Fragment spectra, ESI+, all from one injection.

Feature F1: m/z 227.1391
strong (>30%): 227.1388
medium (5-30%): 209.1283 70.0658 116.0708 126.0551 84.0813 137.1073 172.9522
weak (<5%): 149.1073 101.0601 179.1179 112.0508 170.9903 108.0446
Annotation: Ion C11H19N2O3+, likely [M+H]+ of C11H18N2O3; structure open. Estimated probability 0.76. Retention time: 0.3 min.
Peaks:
  70.0658 = C4H8N+
  84.0813 = C5H10N+
  101.0601 = C5H9O2+
  108.0446 = C6H6NO+
  116.0708 = C5H10NO2+
  126.0551 = C6H8NO2+
  137.1073 = C8H13N2+ (C3H6O3 lost)
  149.1073 = C9H13N2+ (C2H6O3 lost)
  179.1179 = C10H15N2O+ (CH4O2 lost)
  209.1283 = C11H17N2O2+ (H2O lost)
  227.1388 = C11H19N2O3+ (precursor)

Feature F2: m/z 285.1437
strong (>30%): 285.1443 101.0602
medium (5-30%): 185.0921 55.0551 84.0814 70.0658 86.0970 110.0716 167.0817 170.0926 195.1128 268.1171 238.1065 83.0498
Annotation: Ion formula probably C13H21N2O5+. Estimated probability 0.73. Retention time: 0.3 min.
Peaks:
  55.0551 = C4H7+
  70.0658 = C4H8N+
  83.0498 = C5H7O+
  84.0814 = C5H10N+
  86.0970 = C5H12N+
  101.0602 = C5H9O2+
  167.0817 = C8H11N2O2+
  185.0921 = C8H13N2O3+
  195.1128 = C10H15N2O2+ (C3H6O3 lost)
  268.1171 = C13H18NO5+ (NH3 lost)
  285.1443 = C13H21N2O5+ (precursor)

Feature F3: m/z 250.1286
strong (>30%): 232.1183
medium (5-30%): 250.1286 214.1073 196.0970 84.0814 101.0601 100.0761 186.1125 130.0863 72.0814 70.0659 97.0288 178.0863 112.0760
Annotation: Ion C10H20NO6+, likely [M+H]+ of C10H19NO6; structure open. Estimated probability 0.91. Retention time: 0.3 min.
Ranked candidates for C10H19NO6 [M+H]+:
  CC(C)C(NCC1(O)OCC(O)C1O)C(=O)O (in silico): 0.12
  CC(C)C(NCC(=O)C(O)C(O)CO)C(=O)O: 0.08
  none of these: 0.80
Peaks:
  70.0659 = C4H8N+
  72.0814 = C4H10N+
  84.0814 = C5H10N+
  97.0288 = C5H5O2+
  100.0761 = C5H10NO+
  101.0601 = C5H9O2+
  112.0760 = C6H10NO+
  130.0863 = C6H12NO2+
  178.0863 = C10H12NO2+ (H8O4 lost)
  186.1125 = C9H16NO3+ (CH2O2 + H2O lost)
  196.0970 = C10H14NO3+ (3 H2O lost)
  214.1073 = C10H16NO4+ (2 H2O lost)
  232.1183 = C10H18NO5+ (H2O lost)
  250.1286 = C10H20NO6+ (precursor)

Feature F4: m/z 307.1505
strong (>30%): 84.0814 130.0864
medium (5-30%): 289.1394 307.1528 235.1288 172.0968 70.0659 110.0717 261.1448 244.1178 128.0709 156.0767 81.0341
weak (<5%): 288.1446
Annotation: Ion C12H23N2O7+, likely [M+H]+ of C12H22N2O7; structure open. Class: Carboxylic acids and derivatives. Estimated probability 0.98. Retention time: 0.3 min.
Peaks:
  70.0659 = C4H8N+
  81.0341 = C5H5O+
  84.0814 = C5H10N+
  128.0709 = C6H10NO2+
  130.0864 = C6H12NO2+
  172.0968 = C8H14NO3+
  235.1288 = C9H19N2O5+ (C3H4O2 lost)
  244.1178 = C11H18NO5+ (CH5NO2 lost)
  261.1448 = C11H21N2O5+ (CH2O2 lost)
  289.1394 = C12H21N2O6+ (H2O lost)
  307.1528 = C12H23N2O7+ (precursor)

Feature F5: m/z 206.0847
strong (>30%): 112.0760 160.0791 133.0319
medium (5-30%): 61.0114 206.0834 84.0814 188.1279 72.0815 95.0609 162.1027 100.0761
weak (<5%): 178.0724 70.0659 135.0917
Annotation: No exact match. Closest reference: Methionine, CSCCC(N)C(=O)O ([M+H]+ 150.0583), shifted by +56.0262 (+C3H4O). That gives C8H15NO3S ([M+H]+). The scaffold is a hypothesis. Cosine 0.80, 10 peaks. Retention time: 0.4 min.
Peaks:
  61.0114 = C2H5S+
  70.0659 = C4H8N+
  100.0761 = C5H10NO+
  112.0760 = C6H10NO+ (C2H6O2S lost)
  133.0319 = C5H9O2S+ (C3H7NO lost)
  160.0791 = C7H14NOS+ (CH2O2 lost)
  206.0834 = C8H16NO3S+ (precursor)

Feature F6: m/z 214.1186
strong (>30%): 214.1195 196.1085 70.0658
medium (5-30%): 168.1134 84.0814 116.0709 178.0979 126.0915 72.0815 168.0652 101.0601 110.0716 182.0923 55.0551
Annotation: Ion C9H16N3O3+, likely [M+H]+ of C9H15N3O3; structure open. Estimated probability 0.88. Retention time: 0.4 min.
Ranked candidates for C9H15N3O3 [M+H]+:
  CC(C)C(NC(=O)C=CC(=N)N)C(=O)O (in silico): 0.08
  CC(CO)NC(Cc1cnc[nH]1)C(=O)O: 0.03
  none of these: 0.89
Peaks:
  55.0551 = C4H7+
  70.0658 = C4H8N+
  72.0815 = C4H10N+
  84.0814 = C5H10N+
  101.0601 = C5H9O2+
  110.0716 = C5H8N3+
  116.0709 = C5H10NO2+ (C4H6N2O lost)
  126.0915 = C7H12NO+ (C2H4N2O2 lost)
  168.0652 = C8H10NO3+ (CH6N2 lost)
  168.1134 = C8H14N3O+ (CH2O2 lost)
  178.0979 = C9H12N3O+ (2 H2O lost)
  182.0923 = C8H12N3O2+ (CH4O lost)
  196.1085 = C9H14N3O2+ (H2O lost)
  214.1195 = C9H16N3O3+ (precursor)

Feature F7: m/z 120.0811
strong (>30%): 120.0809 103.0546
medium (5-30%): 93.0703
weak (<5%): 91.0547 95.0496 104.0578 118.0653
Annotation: Composition C8H10N+; not identified further. Estimated probability 1.00. Retention time: 0.5 min.
Peaks:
  91.0547 = C7H7+ (CH3N lost)
  93.0703 = C7H9+ (HCN lost)
  103.0546 = C8H7+ (NH3 lost)
  120.0809 = C8H10N+ (precursor)

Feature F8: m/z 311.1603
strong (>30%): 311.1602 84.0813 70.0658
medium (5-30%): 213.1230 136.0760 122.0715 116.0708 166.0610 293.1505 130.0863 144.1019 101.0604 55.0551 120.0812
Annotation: Ion C15H23N2O5+, likely [M+H]+ of C15H22N2O5; structure open. Estimated probability 0.75. Retention time: 0.5 min.
Ranked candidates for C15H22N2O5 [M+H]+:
  NCCCCC(NC(Cc1ccc(O)cc1)C(=O)O)C(=O)O: 0.11
  none of these: 0.89
Peaks:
  55.0551 = C4H7+
  70.0658 = C4H8N+
  84.0813 = C5H10N+
  101.0604 = C5H9O2+
  116.0708 = C5H10NO2+
  120.0812 = C8H10N+
  130.0863 = C6H12NO2+
  136.0760 = C8H10NO+
  144.1019 = C7H14NO2+
  213.1230 = C10H17N2O3+ (C5H6O2 lost)
  293.1505 = C15H21N2O4+ (H2O lost)
  311.1602 = C15H23N2O5+ (precursor)

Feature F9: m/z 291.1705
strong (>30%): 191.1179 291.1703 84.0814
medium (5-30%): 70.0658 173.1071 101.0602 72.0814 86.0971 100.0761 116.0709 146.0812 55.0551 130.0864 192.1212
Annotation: Ion formula probably C16H23N2O3+. Estimated probability 0.65. Retention time: 0.5 min.
Peaks:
  55.0551 = C4H7+
  70.0658 = C4H8N+
  72.0814 = C4H10N+
  84.0814 = C5H10N+
  86.0971 = C5H12N+
  100.0761 = C5H10NO+
  101.0602 = C5H9O2+
  116.0709 = C5H10NO2+
  130.0864 = C6H12NO2+
  146.0812 = C6H12NO3+
  173.1071 = C11H13N2+
  191.1179 = C11H15N2O+
  291.1703 = C16H23N2O3+ (precursor)

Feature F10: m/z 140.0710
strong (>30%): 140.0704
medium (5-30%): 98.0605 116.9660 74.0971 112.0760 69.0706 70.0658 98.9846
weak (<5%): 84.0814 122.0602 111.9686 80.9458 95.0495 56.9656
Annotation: Composition C7H10NO2+; not identified further. Estimated probability 0.92. Retention time: 0.6 min.
Peaks:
  69.0706 = C5H9+ (C2HNO2 lost)
  70.0658 = C4H8N+ (C3H2O2 lost)
  84.0814 = C5H10N+ (C2O2 lost)
  95.0495 = C6H7O+ (CH3NO lost)
  98.0605 = C5H8NO+ (C2H2O lost)
  112.0760 = C6H10NO+ (CO lost)
  122.0602 = C7H8NO+ (H2O lost)
  140.0704 = C7H10NO2+ (precursor)

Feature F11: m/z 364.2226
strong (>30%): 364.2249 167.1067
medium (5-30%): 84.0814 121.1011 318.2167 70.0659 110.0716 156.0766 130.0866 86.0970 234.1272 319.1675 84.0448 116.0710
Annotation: Ion formula probably C19H30N3O4+. Estimated probability 0.82. Retention time: 0.6 min.
Peaks:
  70.0659 = C4H8N+
  84.0448 = C4H6NO+
  84.0814 = C5H10N+
  86.0970 = C5H12N+
  110.0716 = C5H8N3+
  116.0710 = C5H10NO2+
  121.1011 = C9H13+
  130.0866 = C6H12NO2+
  156.0766 = C6H10N3O2+
  167.1067 = C10H15O2+
  234.1272 = C17H16N+
  318.2167 = C18H28N3O2+ (CH2O2 lost)
  364.2249 = C19H30N3O4+ (precursor)

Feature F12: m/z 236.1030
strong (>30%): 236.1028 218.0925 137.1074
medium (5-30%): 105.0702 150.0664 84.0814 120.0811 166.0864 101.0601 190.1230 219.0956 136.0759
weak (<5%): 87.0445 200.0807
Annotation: Ion C11H14N3O3+, likely [M+H]+ of C11H13N3O3; structure open. Estimated probability 0.82. Retention time: 0.9 min.
Ranked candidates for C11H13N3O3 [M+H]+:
  4-[(2-oxo-1,3-dihydrobenzimidazol-5-yl)amino]butanoic acid, O=C(O)CCCNc1ccc2[nH]c(=O)[nH]c2c1: 0.37
  none of these: 0.63
Peaks:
  84.0814 = C5H10N+
  87.0445 = C4H7O2+
  101.0601 = C5H9O2+
  105.0702 = C8H9+
  120.0811 = C8H10N+
  136.0759 = C8H10NO+
  137.1074 = C8H13N2+ (C3HNO3 lost)
  150.0664 = C7H8N3O+ (C4H6O2 lost)
  166.0864 = C9H12NO2+ (C2H2N2O lost)
  218.0925 = C11H12N3O2+ (H2O lost)
  236.1028 = C11H14N3O3+ (precursor)

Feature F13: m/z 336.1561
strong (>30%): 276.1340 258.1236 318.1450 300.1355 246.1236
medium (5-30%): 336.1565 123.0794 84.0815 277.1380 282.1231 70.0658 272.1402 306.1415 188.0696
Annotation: Ion C16H22N3O5+, likely [M+H]+ of C16H21N3O5; structure open. Estimated probability 0.91. Retention time: 1.1 min.
Peaks:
  70.0658 = C4H8N+
  84.0815 = C5H10N+
  123.0794 = C6H9N3+•
  246.1236 = C13H16N3O2+ (C3H6O3 lost)
  258.1236 = C14H16N3O2+ (C2H6O3 lost)
  272.1402 = C15H18N3O2+ (CH2O2 + H2O lost)
  276.1340 = C14H18N3O3+ (C2H4O2 lost)
  282.1231 = C16H16N3O2+ (3 H2O lost)
  300.1355 = C16H18N3O3+ (2 H2O lost)
  318.1450 = C16H20N3O4+ (H2O lost)
  336.1565 = C16H22N3O5+ (precursor)

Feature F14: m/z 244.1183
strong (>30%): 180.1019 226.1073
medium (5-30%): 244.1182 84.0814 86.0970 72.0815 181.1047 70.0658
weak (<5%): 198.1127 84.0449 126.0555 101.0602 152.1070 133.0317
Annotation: Ion C11H18NO5+, likely [M+H]+ of C11H17NO5; structure open. Estimated probability 0.76. Retention time: 1.1 min.
Peaks:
  70.0658 = C4H8N+
  72.0815 = C4H10N+
  84.0449 = C4H6NO+
  84.0814 = C5H10N+
  86.0970 = C5H12N+
  180.1019 = C10H14NO2+ (CH2O2 + H2O lost)
  198.1127 = C10H16NO3+ (CH2O2 lost)
  226.1073 = C11H16NO4+ (H2O lost)
  244.1182 = C11H18NO5+ (precursor)

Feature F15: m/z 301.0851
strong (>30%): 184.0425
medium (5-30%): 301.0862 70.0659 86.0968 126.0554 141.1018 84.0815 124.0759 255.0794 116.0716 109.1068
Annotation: Ion formula probably C12H17N2O5S+. Estimated probability 0.79. Retention time: 1.6 min.
Peaks:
  70.0659 = C4H8N+
  84.0815 = C5H10N+
  86.0968 = C5H12N+
  116.0716 = C5H10NO2+
  124.0759 = C7H10NO+
  126.0554 = C6H8NO2+
  141.1018 = C7H13N2O+
  184.0425 = C8H10NO2S+
  255.0794 = C11H15N2O3S+ (CH2O2 lost)
  301.0862 = C12H17N2O5S+ (precursor)

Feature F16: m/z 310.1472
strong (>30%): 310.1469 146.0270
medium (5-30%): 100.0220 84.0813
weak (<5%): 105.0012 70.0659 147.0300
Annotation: Best formula C16H23NO3S as [M+H]+; not identified further. Retention time: 1.9 min.
Peaks:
  84.0813 = C5H10N+
  100.0220 = C4H6NS+
  105.0012 = C3H5O2S+
  146.0270 = C5H8NO2S+
  310.1469 = C16H24NO3S+ (precursor)

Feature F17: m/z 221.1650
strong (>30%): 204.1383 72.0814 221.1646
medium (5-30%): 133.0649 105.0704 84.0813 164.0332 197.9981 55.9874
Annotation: Composition C13H21N2O+; not identified further. Estimated probability 1.00. Retention time: 1.9 min.
Peaks:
  72.0814 = C4H10N+
  84.0813 = C5H10N+
  105.0704 = C8H9+
  133.0649 = C9H9O+ (C4H12N2 lost)
  204.1383 = C13H18NO+ (NH3 lost)
  221.1646 = C13H21N2O+ (precursor)

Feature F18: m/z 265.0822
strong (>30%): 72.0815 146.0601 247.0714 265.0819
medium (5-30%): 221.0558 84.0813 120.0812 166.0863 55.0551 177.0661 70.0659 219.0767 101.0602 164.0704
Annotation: Level 4: C12H12N2O5 | [M+H]+. Retention time: 2.0 min.
Peaks:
  55.0551 = C4H7+
  70.0659 = C4H8N+
  101.0602 = C5H9O2+
  120.0812 = C8H10N+
  146.0601 = C9H8NO+
  164.0704 = C9H10NO2+
  166.0863 = C9H12NO2+ (C3HNO3 lost)
  177.0661 = C9H9N2O2+ (C3H4O3 lost)
  219.0767 = C11H11N2O3+ (CH2O2 lost)
  221.0558 = C10H9N2O4+ (C2H4O lost)
  247.0714 = C12H11N2O4+ (H2O lost)
  265.0819 = C12H13N2O5+ (precursor)

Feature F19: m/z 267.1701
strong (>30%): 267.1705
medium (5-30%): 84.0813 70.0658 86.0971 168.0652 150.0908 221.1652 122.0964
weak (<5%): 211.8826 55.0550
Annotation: Composition C14H23N2O3+; not identified further. Estimated probability 0.97. Retention time: 2.0 min.
Ranked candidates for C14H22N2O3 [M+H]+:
  O=C(O)C1CCCN1C1CCN(C(=O)C2CC2)CC1: 0.05
  CC12CN3CC(C)(CN(C1)C3(C)CCC(=O)O)C2=O: 0.04
  CC(C)C(NC(=O)C1=CCC2CCC1N2C)C(=O)O (in silico): 0.04
  none of these: 0.87
Peaks:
  55.0550 = C4H7+
  70.0658 = C4H8N+
  84.0813 = C5H10N+
  86.0971 = C5H12N+
  122.0964 = C8H12N+
  150.0908 = C9H12NO+
  168.0652 = C8H10NO3+ (C6H13N lost)
  221.1652 = C13H21N2O+ (CH2O2 lost)
  267.1705 = C14H23N2O3+ (precursor)

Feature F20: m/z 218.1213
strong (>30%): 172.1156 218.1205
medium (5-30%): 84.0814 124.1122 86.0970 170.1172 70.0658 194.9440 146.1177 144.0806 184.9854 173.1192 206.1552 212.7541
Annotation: Ion C10H20NO2S+, likely [M+H]+ of C10H19NO2S; structure open. Class: Carboxylic acids and derivatives. Estimated probability 0.95. Retention time: 2.1 min.
Ranked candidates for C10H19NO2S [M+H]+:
  CSCCCNC1(C(=O)O)CCCC1: 0.32
  none of these: 0.68
Peaks:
  70.0658 = C4H8N+
  84.0814 = C5H10N+
  86.0970 = C5H12N+
  124.1122 = C8H14N+ (C2H6O2S lost)
  146.1177 = C7H16NO2+ (C3H4S lost)
  170.1172 = C9H16NO2+ (CH4S lost)
  172.1156 = C9H18NS+ (CH2O2 lost)
  218.1205 = C10H20NO2S+ (precursor)

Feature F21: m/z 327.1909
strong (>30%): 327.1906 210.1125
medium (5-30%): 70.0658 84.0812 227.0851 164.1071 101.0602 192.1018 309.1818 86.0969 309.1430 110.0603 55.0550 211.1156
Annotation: Ion formula probably C16H27N2O5+. Estimated probability 0.74. Retention time: 2.3 min.
Peaks:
  55.0550 = C4H7+
  70.0658 = C4H8N+
  84.0812 = C5H10N+
  86.0969 = C5H12N+
  101.0602 = C5H9O2+
  110.0603 = C6H8NO+
  164.1071 = C10H14NO+
  192.1018 = C11H14NO2+
  210.1125 = C11H16NO3+
  309.1818 = C16H25N2O4+ (H2O lost)
  327.1906 = C16H27N2O5+ (precursor)

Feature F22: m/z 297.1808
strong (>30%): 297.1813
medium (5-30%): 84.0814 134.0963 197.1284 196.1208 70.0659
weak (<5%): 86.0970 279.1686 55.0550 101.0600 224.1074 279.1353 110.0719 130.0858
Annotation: Ion formula probably C15H25N2O4+. Another ion of the same compound would help confirm this. Estimated probability 0.83. Retention time: 2.3 min.
Peaks:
  55.0550 = C4H7+
  70.0659 = C4H8N+
  84.0814 = C5H10N+
  86.0970 = C5H12N+
  101.0600 = C5H9O2+
  130.0858 = C6H12NO2+
  134.0963 = C9H12N+
  196.1208 = C10H16N2O2+•
  197.1284 = C10H17N2O2+
  297.1813 = C15H25N2O4+ (precursor)

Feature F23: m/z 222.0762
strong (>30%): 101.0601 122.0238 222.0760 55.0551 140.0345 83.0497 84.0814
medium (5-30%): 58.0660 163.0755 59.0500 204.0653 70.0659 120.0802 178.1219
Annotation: Composition C11H12NO4+; not identified further. Another ion of the same compound would help confirm this. Estimated probability 0.91. Retention time: 2.3 min.
Peaks:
  55.0551 = C4H7+
  58.0660 = C3H8N+
  59.0500 = C3H7O+
  70.0659 = C4H8N+
  83.0497 = C5H7O+
  101.0601 = C5H9O2+
  120.0802 = C8H10N+
  122.0238 = C6H4NO2+
  140.0345 = C6H6NO3+ (C5H6O lost)
  163.0755 = C10H11O2+ (CHNO2 lost)
  204.0653 = C11H10NO3+ (H2O lost)
  222.0760 = C11H12NO4+ (precursor)

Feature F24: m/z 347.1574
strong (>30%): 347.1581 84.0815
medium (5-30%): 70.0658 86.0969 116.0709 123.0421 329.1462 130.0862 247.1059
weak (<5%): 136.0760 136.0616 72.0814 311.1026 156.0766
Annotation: Composition C16H24N2NaO5+; not identified further. Another ion of the same compound would help confirm this. Estimated probability 0.96. Retention time: 2.4 min.
Peaks:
  70.0658 = C4H8N+
  72.0814 = C4H10N+
  84.0815 = C5H10N+
  86.0969 = C5H12N+
  116.0709 = C5H10NO2+
  123.0421 = C5H8NaO2+
  130.0862 = C6H12NO2+
  136.0760 = C8H10NO+
  247.1059 = C11H16N2NaO3+
  329.1462 = C16H22N2NaO4+ (H2O lost)
  347.1581 = C16H24N2NaO5+ (precursor)

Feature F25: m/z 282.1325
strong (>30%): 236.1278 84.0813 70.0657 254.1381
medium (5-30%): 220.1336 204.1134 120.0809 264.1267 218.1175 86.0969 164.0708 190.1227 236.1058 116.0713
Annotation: Ion C14H20NO5+, likely [M+H]+ of C14H19NO5; structure open. Estimated probability 0.95. Retention time: 2.4 min.
Peaks:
  70.0657 = C4H8N+
  84.0813 = C5H10N+
  86.0969 = C5H12N+
  116.0713 = C5H10NO2+
  120.0809 = C8H10N+
  164.0708 = C9H10NO2+
  190.1227 = C12H16NO+ (C2H4O4 lost)
  218.1175 = C13H16NO2+ (CH2O2 + H2O lost)
  220.1336 = C13H18NO2+ (CH2O3 lost)
  236.1278 = C13H18NO3+ (CH2O2 lost)
  254.1381 = C13H20NO4+ (CO lost)

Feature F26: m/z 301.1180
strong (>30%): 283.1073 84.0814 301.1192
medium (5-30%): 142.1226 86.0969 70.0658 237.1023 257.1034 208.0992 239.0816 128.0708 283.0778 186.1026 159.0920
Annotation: Ion formula probably C16H17N2O4+. Estimated probability 0.58. Retention time: 2.4 min.
Peaks:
  70.0658 = C4H8N+
  84.0814 = C5H10N+
  128.0708 = C6H10NO2+
  159.0920 = C10H11N2+
  208.0992 = C14H12N2+•
  237.1023 = C15H13N2O+ (CH2O2 + H2O lost)
  239.0816 = C14H11N2O2+ (C2H6O2 lost)
  283.1073 = C16H15N2O3+ (H2O lost)
  301.1192 = C16H17N2O4+ (precursor)

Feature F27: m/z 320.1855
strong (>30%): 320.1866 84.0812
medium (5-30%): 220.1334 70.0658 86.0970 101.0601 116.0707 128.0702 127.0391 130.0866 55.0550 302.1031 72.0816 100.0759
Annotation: Composition C18H26NO4+; not identified further. Estimated probability 0.94. Retention time: 2.6 min.
Peaks:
  55.0550 = C4H7+
  70.0658 = C4H8N+
  72.0816 = C4H10N+
  84.0812 = C5H10N+
  86.0970 = C5H12N+
  100.0759 = C5H10NO+
  101.0601 = C5H9O2+
  116.0707 = C5H10NO2+
  127.0391 = C6H7O3+
  128.0702 = C6H10NO2+
  130.0866 = C6H12NO2+
  220.1334 = C13H18NO2+
  320.1866 = C18H26NO4+ (precursor)

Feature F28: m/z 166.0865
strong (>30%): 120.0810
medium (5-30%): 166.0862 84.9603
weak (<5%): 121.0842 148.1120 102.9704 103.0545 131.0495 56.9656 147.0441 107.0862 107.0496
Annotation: [M+H]+ of Phenylalanine (C9H11NO2); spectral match. NC(Cc1ccccc1)C(=O)O. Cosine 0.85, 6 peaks. Retention time: 2.7 min.
Peaks:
  103.0545 = C8H7+ (CH5NO2 lost)
  107.0496 = C7H7O+ (C2H5NO lost)
  120.0810 = C8H10N+ (CH2O2 lost)
  131.0495 = C9H7O+ (H2O + NH3 lost)
  166.0862 = C9H12NO2+ (precursor)

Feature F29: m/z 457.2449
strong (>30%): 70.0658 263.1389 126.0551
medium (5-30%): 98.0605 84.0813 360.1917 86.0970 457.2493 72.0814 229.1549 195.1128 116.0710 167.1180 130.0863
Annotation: Ion C24H33N4O5+, likely [M+H]+ of C24H32N4O5; structure open. Class: Polypeptides. Estimated probability 0.99. Retention time: 2.8 min.
Ranked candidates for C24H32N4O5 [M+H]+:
  O=C(O)C(Cc1ccccc1)NC(=O)C1CCCN1C(=O)C1CCCN1C(=O)C1CCCN1 (in silico): 0.22
  none of these: 0.78
Peaks:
  70.0658 = C4H8N+
  72.0814 = C4H10N+
  84.0813 = C5H10N+
  86.0970 = C5H12N+
  98.0605 = C5H8NO+
  116.0710 = C5H10NO2+
  126.0551 = C6H8NO2+
  130.0863 = C6H12NO2+
  167.1180 = C9H15N2O+
  195.1128 = C10H15N2O2+
  229.1549 = C11H21N2O3+
  263.1389 = C14H19N2O3+
  360.1917 = C19H26N3O4+ (C5H7NO lost)
  457.2493 = C24H33N4O5+ (precursor)

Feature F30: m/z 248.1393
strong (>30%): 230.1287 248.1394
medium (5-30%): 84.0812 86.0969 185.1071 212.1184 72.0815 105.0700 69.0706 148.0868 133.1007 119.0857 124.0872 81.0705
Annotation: Ion formula probably C13H18N3O2+. Estimated probability 0.53. Retention time: 2.8 min.
Peaks:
  69.0706 = C5H9+
  72.0815 = C4H10N+
  81.0705 = C6H9+
  84.0812 = C5H10N+
  86.0969 = C5H12N+
  105.0700 = C8H9+
  119.0857 = C9H11+
  124.0872 = C6H10N3+
  133.1007 = C10H13+
  148.0868 = C8H10N3+
  185.1071 = C12H13N2+ (CH5NO2 lost)
  212.1184 = C13H14N3+ (2 H2O lost)
  230.1287 = C13H16N3O+ (H2O lost)
  248.1394 = C13H18N3O2+ (precursor)

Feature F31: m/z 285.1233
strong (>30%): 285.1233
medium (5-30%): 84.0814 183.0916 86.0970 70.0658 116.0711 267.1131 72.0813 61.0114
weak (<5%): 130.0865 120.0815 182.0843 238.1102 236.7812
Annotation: Ion formula probably C16H17N2O3+. Estimated probability 0.83. Retention time: 2.8 min.
Peaks:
  70.0658 = C4H8N+
  72.0813 = C4H10N+
  84.0814 = C5H10N+
  116.0711 = C5H10NO2+
  120.0815 = C8H10N+
  130.0865 = C6H12NO2+
  182.0843 = C12H10N2+•
  183.0916 = C12H11N2+
  238.1102 = C15H14N2O+•
  267.1131 = C16H15N2O2+ (H2O lost)
  285.1233 = C16H17N2O3+ (precursor)

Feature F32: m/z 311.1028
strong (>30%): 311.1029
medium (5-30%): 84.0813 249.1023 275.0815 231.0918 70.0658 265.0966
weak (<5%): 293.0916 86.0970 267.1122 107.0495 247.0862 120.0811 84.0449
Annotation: C17H15N2O4+ fits the precursor and fragments; [M+H]+ of C17H14N2O4. Structure not assigned. Retention time: 2.8 min.
Peaks:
  70.0658 = C4H8N+
  84.0449 = C4H6NO+
  107.0495 = C7H7O+
  120.0811 = C8H10N+
  231.0918 = C16H11N2+ (CH4O4 lost)
  247.0862 = C16H11N2O+ (CH2O2 + H2O lost)
  249.1023 = C16H13N2O+ (CH2O3 lost)
  265.0966 = C16H13N2O2+ (CH2O2 lost)
  267.1122 = C16H15N2O2+ (CO2 lost)
  275.0815 = C17H11N2O2+ (2 H2O lost)
  293.0916 = C17H13N2O3+ (H2O lost)
  311.1029 = C17H15N2O4+ (precursor)

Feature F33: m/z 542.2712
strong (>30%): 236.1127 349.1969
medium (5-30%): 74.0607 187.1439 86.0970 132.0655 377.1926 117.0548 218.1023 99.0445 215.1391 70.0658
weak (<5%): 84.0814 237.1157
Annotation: Ion C25H40N3O10+, likely [M+H]+ of C25H39N3O10; structure open. Estimated probability 0.97. Retention time: 2.8 min.
Ranked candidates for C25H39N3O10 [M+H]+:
  CCC(C)C(NC(=O)C(NCC(=O)C(O)C(O)C(O)CO)C(C)O)C(=O)NC(Cc1ccccc1)C(=O)O (in silico): 0.08
  CC(C)CC(NC(=O)C(NCC(=O)C(O)C(O)C(O)CO)C(C)O)C(=O)NC(Cc1ccccc1)C(=O)O (in silico): 0.07
  none of these: 0.85
Peaks:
  70.0658 = C4H8N+
  74.0607 = C3H8NO+
  84.0814 = C5H10N+
  86.0970 = C5H12N+
  99.0445 = C5H7O2+
  117.0548 = C5H9O3+
  132.0655 = C5H10NO3+
  187.1439 = C9H19N2O2+
  215.1391 = C10H19N2O3+
  218.1023 = C9H16NO5+
  236.1127 = C9H18NO6+
  349.1969 = C15H29N2O7+
  377.1926 = C16H29N2O8+

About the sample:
Organism: Rattus norvegicus
MS platform: Q Exactive
Sample metadata: treatment: control diet; material: feces; extract: methanol-water methanol-water (1:1); method: C18 reverse phase, positive mode, Q Exactive; latitude and longitude as deposited: 42.06 N, 87.67 W; strain: Sprague Dawley; time: time point 1
Title: ONR Primary - Stool and Plasma
Tags: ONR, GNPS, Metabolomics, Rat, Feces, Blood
